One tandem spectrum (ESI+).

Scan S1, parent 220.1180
m/z 85.0285, Int. 10.9 C4H5O2+
m/z 90.0550, Int. 12.7
m/z 97.0649, Int. 11.1 C6H9O+
m/z 109.0650, Int. 9.7 C7H9O+
m/z 111.0442, Int. 27.7 C6H7O2+
m/z 121.0650, Int. 20.2 C8H9O+
m/z 125.0600, Int. 14.1 C7H9O2+
m/z 134.0603, Int. 31.6
m/z 139.0758, Int. 11.7 C8H11O2+
m/z 141.0914, Int. 31.2 C8H13O2+
m/z 143.0705, Int. 27.8 C7H11O3+
m/z 149.0597, Int. 23.3 C9H9O2+
m/z 158.0962, Int. 11.2
m/z 167.0704, Int. 40.2 C9H11O3+
m/z 176.1072, Int. 41.0
m/z 185.0812, Int. 100.0 C9H13O4+
m/z 203.0916, Int. 12.6 C9H15O5+
m/z 204.0771, Int. 14.0
Assignment: Composition C9H18NO5+; not identified further. Observed at 45 s.

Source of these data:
Species: Homo sapiens
Mass spectrometer: Q Exactive
Study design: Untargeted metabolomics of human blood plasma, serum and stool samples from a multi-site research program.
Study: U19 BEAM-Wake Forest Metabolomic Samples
Tags: Serum, Plasma, Fecal
